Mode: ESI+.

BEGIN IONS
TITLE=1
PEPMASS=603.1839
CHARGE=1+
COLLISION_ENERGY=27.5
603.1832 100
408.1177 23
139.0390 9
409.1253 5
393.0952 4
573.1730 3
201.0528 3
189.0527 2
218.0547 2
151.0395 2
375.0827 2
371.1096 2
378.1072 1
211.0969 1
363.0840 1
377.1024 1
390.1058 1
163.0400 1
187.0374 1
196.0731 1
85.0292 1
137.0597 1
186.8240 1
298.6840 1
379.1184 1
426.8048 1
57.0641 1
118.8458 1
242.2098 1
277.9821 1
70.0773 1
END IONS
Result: Fragment formulas: 409.1253 C21H22NaO7+, 139.0390 C7H7O3+. Ion C31H32NaO11+, likely [M+Na]+ of C31H32O11; structure open. Estimated probability 0.95.
Chance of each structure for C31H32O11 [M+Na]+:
- 0.16 COc1cc(C(=O)C(CO)Oc2c(OC)cc(C3Oc4c(OC)cc(C=CC=O)cc4C3CO)cc2OC)ccc1O (in silico)
- 0.84 other

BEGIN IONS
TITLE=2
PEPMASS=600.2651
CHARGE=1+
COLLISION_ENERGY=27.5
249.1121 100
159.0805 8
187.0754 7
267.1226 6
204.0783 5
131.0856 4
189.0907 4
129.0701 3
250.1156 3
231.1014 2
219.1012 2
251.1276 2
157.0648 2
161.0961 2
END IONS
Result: Peaks explained: 249.1121 C14H17O4+, 187.0754 C12H11O2+, 159.0805 C11H11O+. Ion C28H42NO13+, likely [M+NH4]+ of C28H38O13; structure open. Estimated probability 1.00.
Chance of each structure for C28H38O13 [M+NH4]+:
- 0.26 Lyoniresinol 9'-glucoside, COc1cc(C2c3c(cc(OC)c(O)c3OC)CC(CO)C2COC2OC(CO)C(O)C(O)C2O)cc(OC)c1O
- 0.07 Lyoniresinol 9-glucoside, COc1cc(C2c3c(cc(OC)c(O)c3OC)CC(COC3OC(CO)C(O)C(O)C3O)C2CO)cc(OC)c1O
- 0.67 other

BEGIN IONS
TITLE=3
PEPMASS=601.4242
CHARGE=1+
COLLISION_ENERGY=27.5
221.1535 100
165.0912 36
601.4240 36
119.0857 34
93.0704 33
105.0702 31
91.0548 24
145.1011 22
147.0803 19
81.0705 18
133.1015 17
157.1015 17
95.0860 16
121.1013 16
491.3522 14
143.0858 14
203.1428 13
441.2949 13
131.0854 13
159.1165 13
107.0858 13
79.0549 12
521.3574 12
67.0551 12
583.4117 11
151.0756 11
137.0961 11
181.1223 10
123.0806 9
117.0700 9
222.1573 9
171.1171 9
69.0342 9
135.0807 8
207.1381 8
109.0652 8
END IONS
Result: Peaks explained: 221.1535 C14H21O2+, 165.0912 C10H13O2+, 119.0857 C9H11+, 105.0702 C8H9+, 93.0704 C7H9+, 91.0548 C7H7+. Composition C40H57O4+; not identified further. Estimated probability 1.00.

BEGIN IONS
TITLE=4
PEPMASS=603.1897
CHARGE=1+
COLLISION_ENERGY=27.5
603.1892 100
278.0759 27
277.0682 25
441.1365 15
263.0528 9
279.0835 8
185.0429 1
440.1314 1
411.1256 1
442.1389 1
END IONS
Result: Peaks explained: 441.1365 C18H26NaO11+, 279.0835 C12H16NaO6+, 277.0682 C12H14NaO6+, 263.0528 C11H12NaO6+. Ion C24H36NaO16+, likely [M+Na]+ of C24H36O16; structure open. Estimated probability 0.99.

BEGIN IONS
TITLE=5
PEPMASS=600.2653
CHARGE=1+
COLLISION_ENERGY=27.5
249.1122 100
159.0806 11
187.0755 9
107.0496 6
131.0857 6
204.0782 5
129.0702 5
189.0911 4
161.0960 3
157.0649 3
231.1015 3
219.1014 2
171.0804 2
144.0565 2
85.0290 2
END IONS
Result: Main product ions: 249.1122 C14H17O4+, 187.0755 C12H11O2+, 159.0806 C11H11O+. Ion C28H42NO13+, likely [M+NH4]+ of C28H38O13; structure open. Estimated probability 1.00.
Chance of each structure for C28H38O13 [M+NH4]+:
- 0.26 Lyoniresinol 9'-glucoside, COc1cc(C2c3c(cc(OC)c(O)c3OC)CC(CO)C2COC2OC(CO)C(O)C(O)C2O)cc(OC)c1O
- 0.07 Lyoniresinol 9-glucoside, COc1cc(C2c3c(cc(OC)c(O)c3OC)CC(COC3OC(CO)C(O)C(O)C3O)C2CO)cc(OC)c1O
- 0.67 other

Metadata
Species named by the depositors: Ardisia japonica
Acquired on: Q Exactive
Study: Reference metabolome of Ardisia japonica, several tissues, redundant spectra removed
